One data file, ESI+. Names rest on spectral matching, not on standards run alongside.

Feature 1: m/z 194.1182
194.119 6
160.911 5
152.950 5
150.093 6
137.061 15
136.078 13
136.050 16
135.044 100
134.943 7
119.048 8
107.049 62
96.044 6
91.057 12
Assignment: Fragment formulas: 137.061 C8H9O2+, 135.044 C8H7O2+, 107.049 C7H7O+. The ion is C11H16NO2+. Estimated probability 1.00. Retention time: 2.8 min.
Possible structures (probability): (4-carboxyphenyl)methyl-trimethylazanium, C[N+](C)(C)Cc1ccc(C(=O)O)cc1 as [M]+ 0.14; 2-phenyl-2-(trimethylazaniumyl)acetate, C[N+](C)(C)C(C(=O)[O-])c1ccccc1 as [M+H]+ 0.03; C[N+](C)(C)CC(=O)c1ccc(O)cc1 as [M]+ (in silico) 0.03; not listed 0.80

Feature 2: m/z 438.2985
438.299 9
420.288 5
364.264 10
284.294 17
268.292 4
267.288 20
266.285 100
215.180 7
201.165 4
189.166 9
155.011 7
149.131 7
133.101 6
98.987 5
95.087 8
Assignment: Tentative: LPE O-16:1 (C21H44NO6P, [M+H]+). The chain is known only by its carbons and double bonds. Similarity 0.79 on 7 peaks. Retention time: 7.0 min.

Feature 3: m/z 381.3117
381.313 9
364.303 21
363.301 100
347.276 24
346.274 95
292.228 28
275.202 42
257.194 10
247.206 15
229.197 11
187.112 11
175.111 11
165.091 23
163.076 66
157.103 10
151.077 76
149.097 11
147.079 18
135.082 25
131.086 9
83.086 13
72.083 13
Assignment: Fragments: 363.301 C22H39N2O2+, 346.274 C22H36NO2+, 163.076 C10H11O2+, 151.077 C9H11O2+. Tentative composition C22H41N2O3+. Estimated probability 0.55. Retention time: 5.5 min.

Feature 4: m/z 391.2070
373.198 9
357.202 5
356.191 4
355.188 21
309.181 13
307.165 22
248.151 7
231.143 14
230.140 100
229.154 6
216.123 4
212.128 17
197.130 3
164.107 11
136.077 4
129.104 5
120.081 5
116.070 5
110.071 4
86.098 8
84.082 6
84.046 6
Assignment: Likely formula C17H30N2O8 ([M+H]+, ion C17H31N2O8+). Estimated probability 0.91. Retention time: 3.1 min.
Possible structures for C17H30N2O8 [M+H]+ (probability): CC(C)CC(NCC(=O)C(O)C(O)C(O)CO)C(=O)N1CCCC1C(=O)O (in silico) 0.17; CCC(C)C(NCC(=O)C(O)C(O)C(O)CO)C(=O)N1CCCC1C(=O)O (in silico) 0.03; not listed 0.80

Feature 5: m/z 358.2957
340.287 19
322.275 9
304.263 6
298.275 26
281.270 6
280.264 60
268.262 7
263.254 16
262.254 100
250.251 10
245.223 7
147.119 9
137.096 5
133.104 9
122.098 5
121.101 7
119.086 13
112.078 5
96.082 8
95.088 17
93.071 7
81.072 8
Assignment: Assigned ions: 340.287 C20H38NO3+, 298.275 C18H36NO2+, 280.264 C18H34NO+, 262.254 C18H32N+, 147.119 C11H15+, 119.086 C9H11+. The ion is C20H40NO4+. Estimated probability 1.00. Retention time: 6.7 min.

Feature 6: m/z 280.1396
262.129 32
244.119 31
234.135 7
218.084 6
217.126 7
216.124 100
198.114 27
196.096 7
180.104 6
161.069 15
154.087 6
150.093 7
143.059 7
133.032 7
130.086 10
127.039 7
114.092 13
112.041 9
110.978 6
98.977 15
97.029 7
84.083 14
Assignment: Likely formula C11H21NO7 ([M+H]+, ion C11H22NO7+). Likely class: Carboxylic acids and derivatives. Estimated probability 0.96. Retention time: 0.4 min.
Possible structures for C11H21NO7 [M+H]+ (probability): CC(C)C(NCC(=O)C(O)C(O)C(O)CO)C(=O)O 0.22; N-(1-Deoxy-1-fructosyl)valine, CC(C)C(NCC1(O)OC(CO)C(O)C1O)C(=O)O 0.20; N-(1-deoxy-fructopyranos-1-yl)-valine betaine, CC(C)C(NCC1(O)OCC(O)C(O)C1O)C(=O)O 0.19; CC(C)C(NC(C=O)C(O)C(O)C(O)CO)C(=O)O 0.08; not listed 0.31

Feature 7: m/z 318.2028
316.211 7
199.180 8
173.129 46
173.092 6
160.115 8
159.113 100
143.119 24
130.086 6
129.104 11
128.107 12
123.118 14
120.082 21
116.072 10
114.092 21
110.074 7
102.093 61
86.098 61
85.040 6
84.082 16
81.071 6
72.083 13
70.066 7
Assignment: Fragments: 173.129 C8H17N2O2+, 159.113 C7H15N2O2+, 143.119 C7H15N2O+, 120.082 C8H10N+, 102.093 C5H12NO+, 86.098 C5H12N+. Likely formula C14H27N3O5 ([M+H]+, ion C14H28N3O5+). Estimated probability 0.92. Retention time: 3.4 min.
Possible structures for C14H27N3O5 [M+H]+ (probability): Ser-Val-Leu, CC(C)CC(NC(=O)C(NC(=O)C(N)CO)C(C)C)C(=O)O 0.13; Ser-Val-Ile, CCC(C)C(NC(=O)C(NC(=O)C(N)CO)C(C)C)C(=O)O 0.07; not listed 0.80

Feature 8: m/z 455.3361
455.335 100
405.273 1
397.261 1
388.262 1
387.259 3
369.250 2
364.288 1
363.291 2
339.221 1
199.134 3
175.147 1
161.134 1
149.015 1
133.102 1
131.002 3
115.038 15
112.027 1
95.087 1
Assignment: Likely formula C24H48O6 ([M+Na]+, ion C24H48NaO6+). Estimated probability 0.94. Retention time: 7.6 min.

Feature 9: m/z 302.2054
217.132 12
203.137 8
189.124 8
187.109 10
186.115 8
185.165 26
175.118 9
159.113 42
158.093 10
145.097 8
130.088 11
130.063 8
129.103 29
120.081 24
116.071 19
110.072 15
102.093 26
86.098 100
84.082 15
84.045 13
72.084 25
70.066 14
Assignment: Likely formula C14H27N3O4 ([M+H]+, ion C14H28N3O4+). Estimated probability 0.90. Retention time: 3.0 min.

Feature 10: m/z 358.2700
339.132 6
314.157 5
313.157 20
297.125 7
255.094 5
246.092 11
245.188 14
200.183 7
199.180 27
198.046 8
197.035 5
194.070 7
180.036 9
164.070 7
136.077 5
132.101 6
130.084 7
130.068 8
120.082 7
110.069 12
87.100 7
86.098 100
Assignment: Main product ions: 199.180 C11H23N2O+, 86.098 C5H12N+. Likely formula C18H35N3O4 ([M+H]+, ion C18H36N3O4+). Estimated probability 0.95. Retention time: 4.0 min.

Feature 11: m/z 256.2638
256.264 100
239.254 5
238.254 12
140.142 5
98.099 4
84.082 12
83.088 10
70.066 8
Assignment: Main product ions: 238.254 C16H32N+, 84.082 C5H10N+, 70.066 C4H8N+. Likely formula C16H33NO ([M+H]+, ion C16H34NO+). Estimated probability 0.96. Retention time: 8.9 min.

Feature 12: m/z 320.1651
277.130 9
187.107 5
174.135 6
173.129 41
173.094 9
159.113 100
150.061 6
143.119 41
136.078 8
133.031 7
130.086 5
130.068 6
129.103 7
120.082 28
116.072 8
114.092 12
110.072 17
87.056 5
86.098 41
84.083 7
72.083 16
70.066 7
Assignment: Likely formula C13H25N3O4S ([M+H]+, ion C13H26N3O4S+). Estimated probability 0.92. Retention time: 3.4 min.

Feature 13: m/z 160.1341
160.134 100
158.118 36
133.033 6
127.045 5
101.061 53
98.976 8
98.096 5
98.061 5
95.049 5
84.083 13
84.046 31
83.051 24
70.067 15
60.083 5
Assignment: The ion is C8H18NO2+. Estimated probability 1.00. Retention time: 0.3 min.

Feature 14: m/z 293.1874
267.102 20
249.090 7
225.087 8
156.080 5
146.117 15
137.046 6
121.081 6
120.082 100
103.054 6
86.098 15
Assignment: Assigned ions: 146.117 C7H16NO2+, 120.082 C8H10N+, 103.054 C8H7+, 86.098 C5H12N+. Likely formula C16H24N2O3 ([M+H]+, ion C16H25N2O3+). Estimated probability 0.99. Retention time: 4.2 min.
Possible structures for C16H24N2O3 [M+H]+ (probability): COC(=O)C(CC(C)C)NC(=O)C(N)Cc1ccccc1 0.11; COC(=O)C(Cc1ccccc1)NC(=O)C(N)CC(C)C 0.05; not listed 0.84

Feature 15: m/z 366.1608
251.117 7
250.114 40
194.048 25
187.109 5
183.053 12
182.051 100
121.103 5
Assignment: Assigned ions: 250.114 C11H16N5S+, 187.109 C8H15N2O3+, 182.051 C6H8N5S+, 121.103 C9H13+. Likely formula C16H23N5O3S ([M+H]+, ion C16H24N5O3S+). Estimated probability 0.92. Retention time: 5.1 min.
Possible structures for C16H23N5O3S [M+H]+ (probability): CSc1nc(NCC=C(C)C)c2ncn(C3CC(O)C(CO)O3)c2n1 (in silico) 0.19; not listed 0.81

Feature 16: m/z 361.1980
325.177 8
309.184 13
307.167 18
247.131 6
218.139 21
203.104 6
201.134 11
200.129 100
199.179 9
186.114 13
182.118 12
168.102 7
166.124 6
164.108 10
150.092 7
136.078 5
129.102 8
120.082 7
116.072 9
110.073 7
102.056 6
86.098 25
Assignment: Main product ions: 307.167 C16H23N2O4+, 218.139 C10H20NO4+, 200.129 C10H18NO3+, 186.114 C9H16NO3+, 182.118 C10H16NO2+, 164.108 C10H14NO+. The ion is C16H29N2O7+. Estimated probability 0.93. Retention time: 3.2 min.

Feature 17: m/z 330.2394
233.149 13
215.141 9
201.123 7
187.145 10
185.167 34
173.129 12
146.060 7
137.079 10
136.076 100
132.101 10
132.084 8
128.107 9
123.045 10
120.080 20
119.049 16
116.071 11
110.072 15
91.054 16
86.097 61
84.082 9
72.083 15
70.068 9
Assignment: Likely formula C16H31N3O4 ([M+H]+, ion C16H32N3O4+). Estimated probability 0.96. Retention time: 3.5 min.

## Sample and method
Species: Mus musculus
Instrument: maXis
Preparation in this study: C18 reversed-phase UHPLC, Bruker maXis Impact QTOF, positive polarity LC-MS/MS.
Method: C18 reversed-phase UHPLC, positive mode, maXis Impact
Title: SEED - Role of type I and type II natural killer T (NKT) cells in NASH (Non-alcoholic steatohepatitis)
